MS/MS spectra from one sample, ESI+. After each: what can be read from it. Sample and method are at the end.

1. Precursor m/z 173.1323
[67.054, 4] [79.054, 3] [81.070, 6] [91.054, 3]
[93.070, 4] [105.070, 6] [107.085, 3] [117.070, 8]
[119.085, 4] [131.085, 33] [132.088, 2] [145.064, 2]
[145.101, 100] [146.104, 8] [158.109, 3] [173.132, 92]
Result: The ion is C13H17+. It comes off at 206 s.
Fragment ions: 81.070 C6H9+; 93.070 C7H9+; 105.070 C8H9+; 117.070 C9H9+; 119.085 C9H11+; 131.085 C10H11+; 145.101 C11H13+; 173.132 precursor

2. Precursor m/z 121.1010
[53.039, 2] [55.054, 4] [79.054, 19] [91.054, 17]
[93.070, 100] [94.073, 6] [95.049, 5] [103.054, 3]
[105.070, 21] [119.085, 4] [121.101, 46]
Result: The ion is C9H13+. It comes off at 205 s.
Fragment ions: 79.054 C6H7+; 91.054 C7H7+; 93.070 C7H9+; 105.070 C8H9+

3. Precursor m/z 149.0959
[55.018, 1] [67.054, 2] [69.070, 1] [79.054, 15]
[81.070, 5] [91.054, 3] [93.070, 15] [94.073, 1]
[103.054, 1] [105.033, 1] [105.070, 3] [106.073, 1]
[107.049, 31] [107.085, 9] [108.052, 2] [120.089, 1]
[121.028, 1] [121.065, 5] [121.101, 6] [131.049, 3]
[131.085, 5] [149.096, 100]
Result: The ion is C10H13O+. It comes off at 210 s.
Fragment ions: 67.054 C5H7+; 79.054 C6H7+; 81.070 C6H9+; 91.054 C7H7+; 93.070 C7H9+; 103.054 C8H7+; 105.070 C8H9+; 107.049 C7H7O+; 107.085 C8H11+; 121.065 C8H9O+; 131.085 C10H11+; 149.096 precursor

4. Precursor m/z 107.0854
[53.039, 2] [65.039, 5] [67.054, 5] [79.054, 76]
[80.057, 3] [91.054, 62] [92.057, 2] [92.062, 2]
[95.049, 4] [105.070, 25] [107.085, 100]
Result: The ion is C8H11+. It comes off at 211 s.
Fragment ions: 65.039 C5H5+; 67.054 C5H7+; 79.054 C6H7+; 91.054 C7H7+; 107.085 precursor

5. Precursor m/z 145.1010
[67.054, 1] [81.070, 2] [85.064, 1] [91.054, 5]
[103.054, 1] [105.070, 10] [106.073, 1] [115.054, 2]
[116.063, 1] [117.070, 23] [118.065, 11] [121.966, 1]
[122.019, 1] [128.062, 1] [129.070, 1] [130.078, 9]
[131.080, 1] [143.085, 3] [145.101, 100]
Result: The ion is C11H13+. It comes off at 209 s.
Fragment ions: 67.054 C5H7+; 81.070 C6H9+; 91.054 C7H7+; 105.070 C8H9+; 115.054 C9H7+; 117.070 C9H9+; 129.070 C10H9+; 130.078 C10H10+•; 145.101 precursor

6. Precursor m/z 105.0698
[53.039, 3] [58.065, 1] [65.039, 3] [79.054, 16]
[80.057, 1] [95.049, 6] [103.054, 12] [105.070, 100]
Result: The ion is C8H9+. It comes off at 200 s.
Fragment ions: 53.039 C4H5+; 65.039 C5H5+; 79.054 C6H7+; 105.070 precursor

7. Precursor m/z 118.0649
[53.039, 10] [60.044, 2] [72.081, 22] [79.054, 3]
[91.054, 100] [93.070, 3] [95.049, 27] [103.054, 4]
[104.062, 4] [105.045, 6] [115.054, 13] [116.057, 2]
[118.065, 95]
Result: The ion is C8H8N+. It comes off at 201 s.
Fragment ions: 53.039 C4H5+; 91.054 C7H7+; 118.065 precursor

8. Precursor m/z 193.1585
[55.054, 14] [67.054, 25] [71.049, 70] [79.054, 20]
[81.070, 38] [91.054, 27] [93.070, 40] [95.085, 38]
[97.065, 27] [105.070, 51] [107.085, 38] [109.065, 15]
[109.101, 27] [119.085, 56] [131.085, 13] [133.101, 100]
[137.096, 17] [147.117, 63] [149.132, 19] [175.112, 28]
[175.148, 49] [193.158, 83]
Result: The ion is C13H21O+. It comes off at 204 s.
Fragment ions: 55.054 C4H7+; 67.054 C5H7+; 71.049 C4H7O+; 79.054 C6H7+; 81.070 C6H9+; 91.054 C7H7+; 93.070 C7H9+; 95.085 C7H11+; 97.065 C6H9O+; 105.070 C8H9+; 107.085 C8H11+; 109.065 C7H9O+; 109.101 C8H13+; 119.085 C9H11+; 131.085 C10H11+; 133.101 C10H13+; 137.096 C9H13O+; 147.117 C11H15+; 149.132 C11H17+; 175.148 C13H19+; 193.158 precursor

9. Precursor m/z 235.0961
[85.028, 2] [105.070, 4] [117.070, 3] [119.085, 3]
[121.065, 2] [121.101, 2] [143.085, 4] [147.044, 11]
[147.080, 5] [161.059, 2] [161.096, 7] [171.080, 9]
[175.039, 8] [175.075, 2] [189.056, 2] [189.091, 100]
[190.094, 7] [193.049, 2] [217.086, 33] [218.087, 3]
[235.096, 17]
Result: The ion is C13H15O4+. It comes off at 206 s.
Fragment ions: 147.044 C9H7O2+; 147.080 C10H11O+; 161.096 C11H13O+; 171.080 C12H11O+; 175.039 C10H7O3+; 189.091 C12H13O2+; 217.086 C13H13O3+; 235.096 precursor

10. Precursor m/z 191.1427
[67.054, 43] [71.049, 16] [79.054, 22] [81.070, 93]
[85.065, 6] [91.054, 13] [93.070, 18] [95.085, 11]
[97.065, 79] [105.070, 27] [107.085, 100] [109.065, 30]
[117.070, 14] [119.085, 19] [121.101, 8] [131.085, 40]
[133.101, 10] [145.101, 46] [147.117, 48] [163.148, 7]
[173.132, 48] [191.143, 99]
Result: The ion is C13H19O+. It comes off at 210 s.
Fragment ions: 67.054 C5H7+; 71.049 C4H7O+; 79.054 C6H7+; 81.070 C6H9+; 85.065 C5H9O+; 91.054 C7H7+; 93.070 C7H9+; 95.085 C7H11+; 97.065 C6H9O+; 105.070 C8H9+; 107.085 C8H11+; 109.065 C7H9O+; 117.070 C9H9+; 119.085 C9H11+; 131.085 C10H11+; 133.101 C10H13+; 145.101 C11H13+; 147.117 C11H15+; 163.148 C12H19+; 173.132 C13H17+; 191.143 precursor

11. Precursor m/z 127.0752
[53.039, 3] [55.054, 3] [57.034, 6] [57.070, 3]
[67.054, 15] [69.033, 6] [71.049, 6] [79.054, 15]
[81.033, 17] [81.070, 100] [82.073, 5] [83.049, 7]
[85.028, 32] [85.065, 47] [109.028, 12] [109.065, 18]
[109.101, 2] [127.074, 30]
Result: The ion is C7H11O2+. It comes off at 207 s.
Fragment ions: 57.034 C3H5O+; 67.054 C5H7+; 69.033 C4H5O+; 71.049 C4H7O+; 79.054 C6H7+; 81.033 C5H5O+; 81.070 C6H9+; 83.049 C5H7O+; 85.028 C4H5O2+; 85.065 C5H9O+; 109.065 C7H9O+; 127.074 precursor

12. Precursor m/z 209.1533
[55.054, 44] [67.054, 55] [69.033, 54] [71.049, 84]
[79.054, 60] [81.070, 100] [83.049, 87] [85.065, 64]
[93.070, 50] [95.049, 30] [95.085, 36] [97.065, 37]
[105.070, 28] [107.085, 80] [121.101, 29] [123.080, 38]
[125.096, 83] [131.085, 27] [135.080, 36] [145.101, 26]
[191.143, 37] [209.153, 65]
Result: The ion is C13H21O2+. It comes off at 202 s.
Fragment ions: 55.054 C4H7+; 67.054 C5H7+; 69.033 C4H5O+; 71.049 C4H7O+; 79.054 C6H7+; 81.070 C6H9+; 83.049 C5H7O+; 85.065 C5H9O+; 93.070 C7H9+; 95.049 C6H7O+; 95.085 C7H11+; 97.065 C6H9O+; 105.070 C8H9+; 107.085 C8H11+; 123.080 C8H11O+; 125.096 C8H13O+; 131.085 C10H11+; 135.080 C9H11O+; 145.101 C11H13+; 191.143 C13H19O+; 209.153 precursor

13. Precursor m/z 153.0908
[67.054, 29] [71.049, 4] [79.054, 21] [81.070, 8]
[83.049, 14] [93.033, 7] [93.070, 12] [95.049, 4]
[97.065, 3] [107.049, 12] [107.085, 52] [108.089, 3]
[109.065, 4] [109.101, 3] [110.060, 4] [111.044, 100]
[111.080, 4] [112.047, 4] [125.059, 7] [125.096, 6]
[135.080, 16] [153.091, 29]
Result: The ion is C9H13O2+. It comes off at 210 s.
Fragment ions: 67.054 C5H7+; 79.054 C6H7+; 81.070 C6H9+; 83.049 C5H7O+; 93.033 C6H5O+; 93.070 C7H9+; 95.049 C6H7O+; 107.049 C7H7O+; 107.085 C8H11+; 109.065 C7H9O+; 111.044 C6H7O2+; 111.080 C7H11O+; 125.059 C7H9O2+; 125.096 C8H13O+; 135.080 C9H11O+; 153.091 precursor

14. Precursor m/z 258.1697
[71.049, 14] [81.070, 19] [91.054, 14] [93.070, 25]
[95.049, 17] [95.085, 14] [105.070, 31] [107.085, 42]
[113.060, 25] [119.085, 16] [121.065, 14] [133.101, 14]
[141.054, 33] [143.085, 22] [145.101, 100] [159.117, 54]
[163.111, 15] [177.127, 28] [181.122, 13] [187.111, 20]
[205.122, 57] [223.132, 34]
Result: C13H24NO4+; most likely C13H20O4 as [M+NH4]+. No structure assigned. It comes off at 202 s.
Fragment ions: 71.049 C4H7O+; 81.070 C6H9+; 91.054 C7H7+; 93.070 C7H9+; 95.049 C6H7O+; 95.085 C7H11+; 105.070 C8H9+; 107.085 C8H11+; 113.060 C6H9O2+; 119.085 C9H11+; 121.065 C8H9O+; 133.101 C10H13+; 141.054 C7H9O3+; 143.085 C11H11+; 145.101 C11H13+; 159.117 C12H15+; 163.111 C11H15O+; 177.127 C12H17O+; 181.122 C11H17O2+; 187.111 C13H15O+; 205.122 C13H17O2+; 223.132 C13H19O3+

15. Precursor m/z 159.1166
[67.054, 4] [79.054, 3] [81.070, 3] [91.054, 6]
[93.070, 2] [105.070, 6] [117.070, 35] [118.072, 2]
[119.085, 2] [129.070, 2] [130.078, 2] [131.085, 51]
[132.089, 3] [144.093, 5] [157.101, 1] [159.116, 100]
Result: The ion is C12H15+. It comes off at 211 s.
Fragment ions: 67.054 C5H7+; 79.054 C6H7+; 81.070 C6H9+; 91.054 C7H7+; 93.070 C7H9+; 105.070 C8H9+; 117.070 C9H9+; 129.070 C10H9+; 131.085 C10H11+; 144.093 C11H12+•; 159.116 precursor

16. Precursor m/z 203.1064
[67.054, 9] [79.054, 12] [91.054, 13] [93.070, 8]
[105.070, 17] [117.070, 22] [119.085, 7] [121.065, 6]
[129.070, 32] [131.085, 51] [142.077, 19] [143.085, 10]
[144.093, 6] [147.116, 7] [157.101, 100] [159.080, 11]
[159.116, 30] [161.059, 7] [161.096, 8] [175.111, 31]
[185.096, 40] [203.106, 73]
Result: The ion is C13H15O2+. It comes off at 204 s.
Fragment ions: 67.054 C5H7+; 79.054 C6H7+; 91.054 C7H7+; 93.070 C7H9+; 105.070 C8H9+; 117.070 C9H9+; 119.085 C9H11+; 121.065 C8H9O+; 129.070 C10H9+; 131.085 C10H11+; 142.077 C11H10+•; 143.085 C11H11+; 147.116 C11H15+; 157.101 C12H13+; 159.080 C11H11O+; 159.116 C12H15+; 161.059 C10H9O2+; 161.096 C11H13O+; 175.111 C12H15O+; 185.096 C13H13O+; 203.106 precursor

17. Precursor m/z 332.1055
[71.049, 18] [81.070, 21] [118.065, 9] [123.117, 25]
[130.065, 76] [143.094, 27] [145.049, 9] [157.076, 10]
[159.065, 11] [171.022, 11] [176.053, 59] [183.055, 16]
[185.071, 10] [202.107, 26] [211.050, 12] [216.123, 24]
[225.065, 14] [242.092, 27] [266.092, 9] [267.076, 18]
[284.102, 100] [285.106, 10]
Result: C16H18N3O3S+; most likely C16H17N3O3S as [M+H]+. No structure assigned. Likely class: Indoles and derivatives. It comes off at 207 s.
Fragment ions: 71.049 C4H7O+; 81.070 C6H9+; 118.065 C8H8N+; 130.065 C9H8N+; 157.076 C10H9N2+; 176.053 C10H10NS+; 183.055 C11H7N2O+; 185.071 C11H9N2O+; 211.050 C12H7N2O2+; 225.065 C13H9N2O2+; 242.092 C13H12N3O2+; 266.092 C15H12N3O2+; 267.076 C15H11N2O3+; 284.102 C15H14N3O3+
Ranked candidates for C16H17N3O3S [M+H]+: 11% CSC1(Cc2c[nH]c3ccccc23)NC(=O)C(C(C)=O)NC1=O (in silico); 5% CSC1(CO)C(=O)NC(=Cc2c[nH]c3ccccc23)C(=O)N1C; 84% none of these

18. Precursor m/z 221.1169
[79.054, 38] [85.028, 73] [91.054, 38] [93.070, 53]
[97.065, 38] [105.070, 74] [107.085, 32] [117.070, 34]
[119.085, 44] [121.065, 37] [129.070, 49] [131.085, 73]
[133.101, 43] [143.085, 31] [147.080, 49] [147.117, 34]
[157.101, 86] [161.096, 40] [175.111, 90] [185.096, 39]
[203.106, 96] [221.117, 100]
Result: Level 3: related to the [M+H-H2O]+ ion of artemisinin, CC1CCC2C(C)C(=O)OC3OC4(C)CCC1C32OO4, with -C2H4O (-44.0262 Da). That gives C13H17O3+. Treat the relationship as a lead only. It comes off at 204 s.
Fragment ions: 79.054 C6H7+; 91.054 C7H7+; 93.070 C7H9+; 97.065 C6H9O+; 105.070 C8H9+; 107.085 C8H11+; 117.070 C9H9+; 119.085 C9H11+; 121.065 C8H9O+; 129.070 C10H9+; 131.085 C10H11+; 133.101 C10H13+; 143.085 C11H11+; 147.080 C10H11O+; 147.117 C11H15+; 157.101 C12H13+; 161.096 C11H13O+; 175.111 C12H15O+; 185.096 C13H13O+; 203.106 C13H15O2+; 221.117 precursor

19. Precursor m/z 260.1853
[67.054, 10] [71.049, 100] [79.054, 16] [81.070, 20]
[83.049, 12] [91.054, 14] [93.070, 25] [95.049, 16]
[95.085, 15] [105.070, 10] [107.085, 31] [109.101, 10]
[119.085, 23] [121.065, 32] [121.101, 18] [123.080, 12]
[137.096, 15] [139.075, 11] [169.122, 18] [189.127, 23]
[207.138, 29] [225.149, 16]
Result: C13H26NO4+; most likely C13H22O4 as [M+NH4]+. No structure assigned. It comes off at 200 s.
Fragment ions: 67.054 C5H7+; 71.049 C4H7O+; 79.054 C6H7+; 81.070 C6H9+; 83.049 C5H7O+; 91.054 C7H7+; 93.070 C7H9+; 95.049 C6H7O+; 95.085 C7H11+; 105.070 C8H9+; 107.085 C8H11+; 109.101 C8H13+; 119.085 C9H11+; 121.065 C8H9O+; 123.080 C8H11O+; 137.096 C9H13O+; 139.075 C8H11O2+; 169.122 C10H17O2+; 189.127 C13H17O+; 207.138 C13H19O2+; 225.149 C13H21O3+

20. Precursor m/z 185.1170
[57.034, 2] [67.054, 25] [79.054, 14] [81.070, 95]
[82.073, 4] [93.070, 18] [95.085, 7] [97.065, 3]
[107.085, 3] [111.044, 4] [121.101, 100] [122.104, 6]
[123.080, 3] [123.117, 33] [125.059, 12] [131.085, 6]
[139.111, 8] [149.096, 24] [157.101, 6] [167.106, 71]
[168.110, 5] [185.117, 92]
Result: C10H17O3+; most likely C10H16O3 as [M+H]+. No structure assigned. It comes off at 205 s.
Fragment ions: 67.054 C5H7+; 79.054 C6H7+; 81.070 C6H9+; 93.070 C7H9+; 95.085 C7H11+; 111.044 C6H7O2+; 123.117 C9H15+; 125.059 C7H9O2+; 131.085 C10H11+; 139.111 C9H15O+; 149.096 C10H13O+; 167.106 C10H15O2+; 185.117 precursor

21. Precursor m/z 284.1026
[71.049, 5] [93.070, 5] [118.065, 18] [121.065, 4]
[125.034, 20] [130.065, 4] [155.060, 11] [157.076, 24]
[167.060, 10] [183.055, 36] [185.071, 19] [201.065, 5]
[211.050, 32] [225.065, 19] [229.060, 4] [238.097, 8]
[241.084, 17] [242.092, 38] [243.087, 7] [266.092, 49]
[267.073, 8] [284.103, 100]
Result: The ion is C15H14N3O3+. It comes off at 207 s.
Fragment ions: 71.049 C4H7O+; 93.070 C7H9+; 118.065 C8H8N+; 121.065 C8H9O+; 125.034 C5H5N2O2+; 130.065 C9H8N+; 155.060 C10H7N2+; 157.076 C10H9N2+; 167.060 C11H7N2+; 183.055 C11H7N2O+; 185.071 C11H9N2O+; 201.065 C11H9N2O2+; 211.050 C12H7N2O2+; 225.065 C13H9N2O2+; 229.060 C12H9N2O3+; 238.097 C14H12N3O+; 241.084 C13H11N3O2+•; 242.092 C13H12N3O2+; 266.092 C15H12N3O2+; 284.103 precursor

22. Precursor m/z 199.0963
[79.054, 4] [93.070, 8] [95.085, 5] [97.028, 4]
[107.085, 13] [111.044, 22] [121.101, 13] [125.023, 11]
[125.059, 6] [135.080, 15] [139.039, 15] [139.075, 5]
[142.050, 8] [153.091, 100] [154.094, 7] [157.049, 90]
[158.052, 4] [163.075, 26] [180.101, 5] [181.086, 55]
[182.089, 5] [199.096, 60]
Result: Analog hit: Frequentin | CCCC=CC=CC1CC(O)C(O)C(=O)C1C=O | [M+H]+ | delta -54.0470 | -C4H6. Formula C10H14O4, [M+H]+. The scaffold is a hypothesis. It comes off at 204 s.
Fragment ions: 79.054 C6H7+; 93.070 C7H9+; 97.028 C5H5O2+; 107.085 C8H11+; 111.044 C6H7O2+; 125.059 C7H9O2+; 135.080 C9H11O+; 139.039 C7H7O3+; 139.075 C8H11O2+; 153.091 C9H13O2+; 157.049 C7H9O4+; 163.075 C10H11O2+; 181.086 C10H13O3+; 199.096 precursor

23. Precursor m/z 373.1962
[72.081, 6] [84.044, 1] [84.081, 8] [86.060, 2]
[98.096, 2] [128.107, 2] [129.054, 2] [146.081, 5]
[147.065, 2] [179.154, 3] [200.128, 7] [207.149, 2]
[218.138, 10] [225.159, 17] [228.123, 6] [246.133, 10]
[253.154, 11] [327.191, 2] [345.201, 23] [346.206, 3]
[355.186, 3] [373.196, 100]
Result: C17H29N2O7+; most likely C17H28N2O7 as [M+H]+. No structure assigned. It comes off at 205 s.
Fragment ions: 72.081 C4H10N+; 84.044 C4H6NO+; 84.081 C5H10N+; 86.060 C4H8NO+; 98.096 C6H12N+; 128.107 C7H14NO+; 129.054 C6H9O3+; 146.081 C6H12NO3+; 147.065 C6H11O4+; 179.154 C11H19N2+; 200.128 C10H18NO3+; 207.149 C12H19N2O+; 218.138 C10H20NO4+; 225.159 C12H21N2O2+; 228.123 C11H18NO4+; 246.133 C11H20NO5+; 253.154 C13H21N2O3+; 327.191 C16H27N2O5+; 345.201 C16H29N2O6+; 355.186 C17H27N2O6+; 373.196 precursor

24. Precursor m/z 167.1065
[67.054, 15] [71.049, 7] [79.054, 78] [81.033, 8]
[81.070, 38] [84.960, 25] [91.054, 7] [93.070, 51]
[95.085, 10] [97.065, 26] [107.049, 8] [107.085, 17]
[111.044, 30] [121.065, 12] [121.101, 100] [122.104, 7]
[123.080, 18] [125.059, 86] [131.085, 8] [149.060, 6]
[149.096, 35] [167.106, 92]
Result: The ion is C10H15O2+. It comes off at 205 s.
Fragment ions: 67.054 C5H7+; 71.049 C4H7O+; 79.054 C6H7+; 81.033 C5H5O+; 81.070 C6H9+; 91.054 C7H7+; 93.070 C7H9+; 95.085 C7H11+; 97.065 C6H9O+; 107.049 C7H7O+; 107.085 C8H11+; 111.044 C6H7O2+; 121.065 C8H9O+; 123.080 C8H11O+; 125.059 C7H9O2+; 131.085 C10H11+; 149.096 C10H13O+; 167.106 precursor

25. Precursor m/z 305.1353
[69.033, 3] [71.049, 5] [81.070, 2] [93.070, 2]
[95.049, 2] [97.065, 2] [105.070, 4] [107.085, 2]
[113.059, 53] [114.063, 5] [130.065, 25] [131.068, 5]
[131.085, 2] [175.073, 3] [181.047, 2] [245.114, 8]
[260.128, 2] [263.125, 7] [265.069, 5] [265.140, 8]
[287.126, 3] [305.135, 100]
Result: C15H22NaO5+; most likely C15H22O5 as [M+Na]+. No structure assigned. It comes off at 207 s.
Fragment ions: 69.033 C4H5O+; 71.049 C4H7O+; 93.070 C7H9+; 95.049 C6H7O+; 105.070 C8H9+; 113.059 C6H9O2+; 175.073 C9H12NaO2+; 181.047 C7H10NaO4+; 245.114 C13H18NaO3+; 263.125 C13H20NaO4+; 305.135 precursor

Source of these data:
Sample origin: Alternaria
MS platform: Q Exactive
Extract: ethyl acetate
Time: 3 weeks
Material: fungal culture extract
Method: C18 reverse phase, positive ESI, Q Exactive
Title: Chemical and Genetic Fungal Diversity
Tags: LCMS, ALTERNARIA
Repository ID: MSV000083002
